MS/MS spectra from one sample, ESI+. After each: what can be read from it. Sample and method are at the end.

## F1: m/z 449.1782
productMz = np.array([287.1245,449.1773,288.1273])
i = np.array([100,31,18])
Likely formula C21H30O9 ([M+Na]+, ion C21H30NaO9+). Eluted at 3.8 min.

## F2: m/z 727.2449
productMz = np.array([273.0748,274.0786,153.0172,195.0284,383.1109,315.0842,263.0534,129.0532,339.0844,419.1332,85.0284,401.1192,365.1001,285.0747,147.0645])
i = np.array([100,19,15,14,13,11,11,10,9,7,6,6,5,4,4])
Likely formula C33H42O18 ([M+H]+, ion C33H43O18+). Eluted at 4.0 min.
Structure candidates for C33H42O18 [M+H]+, most likely first: Naringin 6''-rhamnoside, CC1OC(OCC2OC(Oc3cc(O)c4c(c3)OC(c3ccc(O)cc3)CC4=O)C(OC3OC(C)C(O)C(O)C3O)C(O)C2O)C(O)C(O)C1O, p=16% | CC1OC(OC2C(OC3C(Oc4cc(O)c5c(c4)OC(c4ccc(O)cc4)CC5=O)OC(CO)C(O)C3O)OC(C)C(O)C2O)C(O)C(O)C1O (in silico), p=4% | something else, p=80%

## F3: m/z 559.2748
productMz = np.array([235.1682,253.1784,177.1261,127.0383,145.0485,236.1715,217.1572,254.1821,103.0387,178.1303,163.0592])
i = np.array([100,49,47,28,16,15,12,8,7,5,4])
Composition C27H43O12+; not identified further. Eluted at 4.0 min.

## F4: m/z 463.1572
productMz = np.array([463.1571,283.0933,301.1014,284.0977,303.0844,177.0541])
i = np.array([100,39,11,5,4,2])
Likely formula C21H28O10 ([M+Na]+, ion C21H28NaO10+). Eluted at 4.0 min.
Structure candidates for C21H28O10 [M+Na]+, most likely first: COc1ccc2ccc(=O)oc2c1CC(O)C(C)(C)OC1OC(CO)C(O)C(O)C1O, p=18% | something else, p=82%

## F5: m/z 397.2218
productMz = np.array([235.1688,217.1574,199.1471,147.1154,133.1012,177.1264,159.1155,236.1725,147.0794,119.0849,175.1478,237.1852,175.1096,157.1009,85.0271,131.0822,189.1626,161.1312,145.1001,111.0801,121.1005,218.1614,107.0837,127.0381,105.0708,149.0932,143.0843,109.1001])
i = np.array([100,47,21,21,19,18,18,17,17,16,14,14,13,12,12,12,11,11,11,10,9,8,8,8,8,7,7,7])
Likely formula C21H32O7 ([M+H]+, ion C21H33O7+). Eluted at 4.2 min.

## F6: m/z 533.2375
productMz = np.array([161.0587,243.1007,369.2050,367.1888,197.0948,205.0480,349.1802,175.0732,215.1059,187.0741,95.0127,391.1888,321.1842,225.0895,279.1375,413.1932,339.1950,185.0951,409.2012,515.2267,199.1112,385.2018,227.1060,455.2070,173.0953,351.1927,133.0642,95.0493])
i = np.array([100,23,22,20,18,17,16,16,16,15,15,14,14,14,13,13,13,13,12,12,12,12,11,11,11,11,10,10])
Likely formula C28H36O10 ([M+H]+, ion C28H37O10+). Eluted at 4.3 min.
Structure candidates for C28H36O10 [M+H]+, most likely first: Nomilinic acid, CC(=O)OC(CC(=O)O)C1(C)C(C(C)(C)O)CC(=O)C2(C)C1CCC1(C)C(c3ccoc3)OC(=O)C3OC312, p=48% | CC(=O)OC(C)(C)C1C(=O)CC2(C)C(CCC3(C)C(c4ccoc4)OC(=O)C4OC432)C1(C)C(O)CC(=O)O, p=6% | CC(=O)OC1CC2C(C)(C)OC(=O)CC(O)C2(C)C2C(O)CC3(C)C(c4ccoc4)OC(=O)C4OC43C12C, p=5% | something else, p=41%

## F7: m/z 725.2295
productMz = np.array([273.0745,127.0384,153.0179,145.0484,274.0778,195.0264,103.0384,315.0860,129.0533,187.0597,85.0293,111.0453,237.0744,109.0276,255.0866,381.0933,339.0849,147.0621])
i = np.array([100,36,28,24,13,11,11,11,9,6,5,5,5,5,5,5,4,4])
[M+H]+ of Melitidin (C33H40O18); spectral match. CC1OC(OC2C(Oc3cc(O)c4c(c3)OC(c3ccc(O)cc3)CC4=O)OC(COC(=O)CC(C)(O)CC(=O)O)C(O)C2O)C(O)C(O)C1O Isomers are not excluded. Eluted at 4.3 min.

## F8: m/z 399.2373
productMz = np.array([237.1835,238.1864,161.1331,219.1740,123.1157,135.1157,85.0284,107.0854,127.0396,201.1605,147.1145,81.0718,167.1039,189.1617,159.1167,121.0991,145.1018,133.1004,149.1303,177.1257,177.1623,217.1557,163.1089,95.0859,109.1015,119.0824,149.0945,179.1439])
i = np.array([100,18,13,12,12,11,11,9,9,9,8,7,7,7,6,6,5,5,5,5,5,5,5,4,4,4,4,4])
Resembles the [M+H]+ spectrum of 2-Cyclohexen-1-one, 3-[3-(beta-D-glucopyranosyloxy)butyl]-2,4,4-trimethyl- (CC(CC=C1C(C)C(=O)CCC1(C)C)OC1OC(CO)C(O)C(O)C1O, m/z 373.2221); the precursor differs by +C2H2. That gives C21H34O7 ([M+H]+). Likely change: C2H2 more (two carbons and a double bond). Treat the relationship as a lead only. Eluted at 4.3 min.

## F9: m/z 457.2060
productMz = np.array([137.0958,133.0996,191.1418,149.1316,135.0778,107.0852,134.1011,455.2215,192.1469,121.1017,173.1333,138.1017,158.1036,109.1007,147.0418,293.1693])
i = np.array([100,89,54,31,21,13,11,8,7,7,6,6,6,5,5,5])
Likely formula C22H32O10 ([M+H]+, ion C22H33O10+). Eluted at 4.3 min.
Structure candidates for C22H32O10 [M+H]+, most likely first: CC1=CC(=O)CC(C)(C)C1C=CC(C)OC1OC(COC(=O)CC(=O)O)C(O)C(O)C1O (in silico), p=21% | something else, p=79%

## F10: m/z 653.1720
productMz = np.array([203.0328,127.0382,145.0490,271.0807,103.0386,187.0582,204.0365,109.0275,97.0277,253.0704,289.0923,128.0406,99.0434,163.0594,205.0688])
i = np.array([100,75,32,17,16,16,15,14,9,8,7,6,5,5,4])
Composition C29H33O17+; not identified further. Class: Saccharolipids. Eluted at 4.3 min.

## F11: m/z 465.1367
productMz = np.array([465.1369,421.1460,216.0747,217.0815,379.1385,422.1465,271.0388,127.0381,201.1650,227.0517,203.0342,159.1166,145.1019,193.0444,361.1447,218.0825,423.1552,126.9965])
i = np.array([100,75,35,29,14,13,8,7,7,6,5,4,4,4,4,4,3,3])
Likely formula C20H26O11 ([M+Na]+, ion C20H26NaO11+). Eluted at 4.4 min.
Structure candidates for C20H26O11 [M+Na]+, most likely first: CC=Cc1cc(OC)c(OC2OC(COC(=O)CC(=O)O)C(O)C(O)C2O)c(OC)c1 (in silico), p=18% | something else, p=82%

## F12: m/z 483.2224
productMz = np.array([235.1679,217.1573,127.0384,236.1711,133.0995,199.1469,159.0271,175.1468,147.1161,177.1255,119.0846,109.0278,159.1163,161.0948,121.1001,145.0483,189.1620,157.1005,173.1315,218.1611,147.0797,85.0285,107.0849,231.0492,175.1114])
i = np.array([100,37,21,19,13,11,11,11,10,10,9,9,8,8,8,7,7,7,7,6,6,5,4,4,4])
Composition C24H35O10+; not identified further. Eluted at 4.5 min.

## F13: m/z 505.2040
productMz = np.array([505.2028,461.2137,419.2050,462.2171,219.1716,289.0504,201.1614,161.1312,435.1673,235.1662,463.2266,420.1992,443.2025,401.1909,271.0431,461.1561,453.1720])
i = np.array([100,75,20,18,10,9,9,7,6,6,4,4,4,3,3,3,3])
Likely formula C24H34O10 ([M+Na]+, ion C24H34NaO10+). Class: Prenol lipids. Eluted at 4.5 min.

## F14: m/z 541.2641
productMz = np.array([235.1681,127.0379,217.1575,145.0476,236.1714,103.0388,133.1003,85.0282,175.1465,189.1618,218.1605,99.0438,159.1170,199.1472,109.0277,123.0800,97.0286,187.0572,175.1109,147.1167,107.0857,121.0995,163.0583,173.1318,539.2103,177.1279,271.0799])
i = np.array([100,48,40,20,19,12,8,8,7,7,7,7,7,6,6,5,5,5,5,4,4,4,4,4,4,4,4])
Likely formula C27H40O11 ([M+H]+, ion C27H41O11+). Eluted at 4.5 min.

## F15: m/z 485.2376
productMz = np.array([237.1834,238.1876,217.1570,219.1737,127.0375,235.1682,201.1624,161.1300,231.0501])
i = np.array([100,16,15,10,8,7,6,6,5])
Composition C24H37O10+; not identified further. Eluted at 4.5 min.

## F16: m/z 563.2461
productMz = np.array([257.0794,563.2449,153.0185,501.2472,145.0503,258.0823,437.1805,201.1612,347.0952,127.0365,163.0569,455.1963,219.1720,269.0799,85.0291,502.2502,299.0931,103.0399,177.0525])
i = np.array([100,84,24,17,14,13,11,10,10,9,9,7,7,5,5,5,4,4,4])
Likely formula C27H40O11 ([M+Na]+, ion C27H40NaO11+). This ion alone may not settle the call. Eluted at 4.5 min.

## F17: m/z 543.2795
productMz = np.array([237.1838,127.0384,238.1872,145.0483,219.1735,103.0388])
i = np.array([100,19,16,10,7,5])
Composition C27H43O11+; not identified further. Eluted at 4.6 min.

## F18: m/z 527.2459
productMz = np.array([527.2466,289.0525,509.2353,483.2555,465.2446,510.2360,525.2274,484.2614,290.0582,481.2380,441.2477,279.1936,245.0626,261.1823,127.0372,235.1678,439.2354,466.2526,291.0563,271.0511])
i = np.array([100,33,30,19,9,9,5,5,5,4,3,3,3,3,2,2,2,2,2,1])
Composition C24H40NaO11+; not identified further. Eluted at 4.6 min.

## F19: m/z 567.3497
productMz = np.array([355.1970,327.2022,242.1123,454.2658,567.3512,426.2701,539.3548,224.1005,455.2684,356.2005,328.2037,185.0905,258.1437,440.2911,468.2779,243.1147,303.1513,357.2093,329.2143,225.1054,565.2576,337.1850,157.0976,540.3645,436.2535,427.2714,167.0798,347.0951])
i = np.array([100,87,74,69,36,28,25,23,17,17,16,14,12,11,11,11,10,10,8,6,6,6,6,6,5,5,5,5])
Likely formula C27H46N6O7 ([M+H]+, ion C27H47N6O7+). Class: Carboxylic acids and derivatives. Eluted at 4.7 min.
Structure candidates for C27H46N6O7 [M+H]+, most likely first: Cyclo(glycylleucylvalylleucylprolylseryl), CC(C)CC1N=C(O)C(C(C)C)N=C(O)C(CC(C)C)N=C(O)CN=C(O)C(CO)N=C(O)C2CCCN2C1=O, p=9% | CCC(C)C1NC(=O)CNC(=O)C(CO)NC(=O)C2CCCN2C(=O)C(C(C)CC)NC(=O)C(C(C)C)NC1=O (in silico), p=6% | something else, p=85%

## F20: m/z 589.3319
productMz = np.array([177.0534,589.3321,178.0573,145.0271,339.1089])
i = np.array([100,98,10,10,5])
Likely formula C27H46N6O7 ([M+Na]+, ion C27H46N6NaO7+). This ion alone may not settle the call. Eluted at 4.7 min.

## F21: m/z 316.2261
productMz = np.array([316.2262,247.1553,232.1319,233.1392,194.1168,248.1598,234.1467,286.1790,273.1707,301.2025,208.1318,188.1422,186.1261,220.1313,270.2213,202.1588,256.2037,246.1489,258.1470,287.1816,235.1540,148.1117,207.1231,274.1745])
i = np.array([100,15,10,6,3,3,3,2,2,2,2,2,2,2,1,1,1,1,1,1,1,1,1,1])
Composition C20H30NO2+; not identified further. Eluted at 4.7 min.

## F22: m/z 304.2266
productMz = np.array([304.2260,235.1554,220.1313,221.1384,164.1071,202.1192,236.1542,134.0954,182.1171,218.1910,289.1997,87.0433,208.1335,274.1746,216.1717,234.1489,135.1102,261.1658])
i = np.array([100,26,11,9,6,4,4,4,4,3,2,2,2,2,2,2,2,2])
Composition C19H30NO2+; not identified further. Eluted at 4.9 min.

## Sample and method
Source given for the study: food metagenome
Mass spectrometer: maXis
Preparation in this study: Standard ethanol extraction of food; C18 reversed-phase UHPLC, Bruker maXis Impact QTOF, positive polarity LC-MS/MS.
Material: Grapefruit_raw
Extract: ethanol
Method: C18 UHPLC, positive mode, maXis Impact
Title: GFOP - Food - plate26 fruit/veg mixed
